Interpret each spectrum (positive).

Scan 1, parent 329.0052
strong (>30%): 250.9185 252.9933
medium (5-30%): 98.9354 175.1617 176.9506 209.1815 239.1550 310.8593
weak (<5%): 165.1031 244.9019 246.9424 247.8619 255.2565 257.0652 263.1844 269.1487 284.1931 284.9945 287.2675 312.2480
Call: No confident match or formula. RT 0.6 min.

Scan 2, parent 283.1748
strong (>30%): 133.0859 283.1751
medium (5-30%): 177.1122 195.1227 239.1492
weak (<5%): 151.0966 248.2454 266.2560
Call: Composition C12H27O7+; not identified further. Likely class: Organooxygen compounds. (p = 1.00). RT 3.1 min.
Peaks:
- 283.1751 precursor
- 239.1492 C10H23O6+ (loss of C2H4O)
- 195.1227 C8H19O5+ (loss of C4H8O2)
- 177.1122 C8H17O4+ (loss of C4H10O3)
- 133.0859 C6H13O3+ (loss of C6H14O4)

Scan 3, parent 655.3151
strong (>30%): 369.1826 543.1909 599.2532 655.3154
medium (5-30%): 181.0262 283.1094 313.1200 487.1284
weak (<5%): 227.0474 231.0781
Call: No confident match or formula. RT 3.1 min.

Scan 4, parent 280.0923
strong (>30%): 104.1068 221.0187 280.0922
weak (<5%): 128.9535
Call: [M+Na]+ of C8H20NO6P: Glycero-3-phosphocholine, C[N+](C)(C)CCOP(=O)([O-])OCC(O)CO. Likely class: Glycerophospholipids. (p = 0.97). RT 3.3 min.
Peaks:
- 280.0922 precursor
- 221.0187 C5H11NaO6P+ (piece *CCOP(=O)([O-])OCC(O)CO)
- 104.1068 C5H14NO+ choline
Chance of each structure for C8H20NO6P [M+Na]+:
- Glycero-3-phosphocholine, C[N+](C)(C)CCOP(=O)([O-])OCC(O)CO 0.97
- other 0.03

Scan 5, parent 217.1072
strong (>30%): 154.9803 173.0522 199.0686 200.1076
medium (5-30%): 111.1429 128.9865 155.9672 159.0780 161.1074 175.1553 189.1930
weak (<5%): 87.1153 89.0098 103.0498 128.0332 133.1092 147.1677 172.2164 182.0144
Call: Unassigned. RT 4.6 min.

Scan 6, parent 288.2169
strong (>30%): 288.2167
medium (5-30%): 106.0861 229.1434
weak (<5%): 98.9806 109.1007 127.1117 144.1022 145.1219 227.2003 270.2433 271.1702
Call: Composition C15H30NO4+; not identified further. (p = 1.00). RT 4.6 min.
Peaks:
- 288.2167 precursor
- 229.1434 C12H21O4+ (loss of C3H9N)
- 227.2003 C14H27O2+ (loss of CH3NO2)
- 144.1022 C7H14NO2+ (loss of C8H16O2)
- 127.1117 C8H15O+ (loss of C7H15NO3)
- 106.0861 C4H12NO2+ (loss of C11H18O2)

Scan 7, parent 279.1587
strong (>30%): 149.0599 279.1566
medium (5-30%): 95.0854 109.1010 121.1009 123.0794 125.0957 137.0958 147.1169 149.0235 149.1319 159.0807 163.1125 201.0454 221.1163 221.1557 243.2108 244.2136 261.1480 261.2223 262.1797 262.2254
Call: Composition C16H23O4+; not identified further. (p = 1.00). RT 5.3 min.
Peaks:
- 279.1566 precursor
- 261.1480 C16H21O3+ (loss of H2O)
- 221.1163 C13H17O3+ (loss of C3H6O)
- 163.1125 C11H15O+ (loss of C5H8O3)
- 159.0807 C11H11O+ (loss of C5H12O3)
- 149.1319 C11H17+ (loss of C5H6O4)
- 149.0599 C9H9O2+ (loss of C7H14O2)
- 149.0235 C8H5O3+ (loss of C8H18O)
- 147.1169 C11H15+ (loss of C5H8O4)
- 137.0958 C9H13O+ (loss of C7H10O3)
- 125.0957 C8H13O+ (loss of C8H10O3)
- 123.0794 C8H11O+ (loss of C8H12O3)
- 121.1009 C9H13+ (loss of C7H10O4)
- 109.1010 C8H13+ (loss of C8H10O4)
- 95.0854 C7H11+ (loss of C9H12O4)
Chance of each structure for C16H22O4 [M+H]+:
- Diisobutyl phthalate, CC(C)COC(=O)c1ccccc1C(=O)OCC(C)C 0.04
- Dibutyl phthalate, CCCCOC(=O)c1ccccc1C(=O)OCCCC 0.03
- 10-(3,5-dihydroxyphenyl)-6-hydroxydec-9-en-2-one, CC(=O)CCCC(O)CCC=Cc1cc(O)cc(O)c1 0.03
- other 0.90

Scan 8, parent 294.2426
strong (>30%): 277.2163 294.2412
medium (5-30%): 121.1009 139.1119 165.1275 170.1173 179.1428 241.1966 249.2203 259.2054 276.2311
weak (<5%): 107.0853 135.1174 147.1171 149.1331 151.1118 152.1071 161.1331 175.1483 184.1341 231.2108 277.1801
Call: Composition C18H32NO2+; not identified further. (p = 1.00). RT 5.3 min.
Peaks:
- 294.2412 precursor
- 277.2163 C18H29O2+ (loss of NH3)
- 276.2311 C18H30NO+ (loss of H2O)
- 259.2054 C18H27O+ (loss of H2O + NH3)
- 249.2203 C17H29O+ (loss of CH3NO)
- 179.1428 C12H19O+ (loss of C6H13NO)
- 175.1483 C13H19+ (loss of C5H13NO2)
- 170.1173 C9H16NO2+ (loss of C9H16)
- 165.1275 C11H17O+ (loss of C7H15NO)
- 152.1071 C9H14NO+ (loss of C9H18O)
- 139.1119 C9H15O+ (loss of C9H17NO)
- 135.1174 C10H15+ (loss of C8H17NO2)
- 121.1009 C9H13+ (loss of C9H19NO2)

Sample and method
Species: Homo sapiens
Instrument: LTQ Orbitrap Velos
Study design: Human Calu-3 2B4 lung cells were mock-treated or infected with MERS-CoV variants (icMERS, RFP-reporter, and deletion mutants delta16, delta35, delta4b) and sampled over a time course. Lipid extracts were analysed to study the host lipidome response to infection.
Sample: time: 3 hours; treatment: icMERS-CoV infection; material: Calu-3 2B4 cells; method: lipidomics, positive mode
Study: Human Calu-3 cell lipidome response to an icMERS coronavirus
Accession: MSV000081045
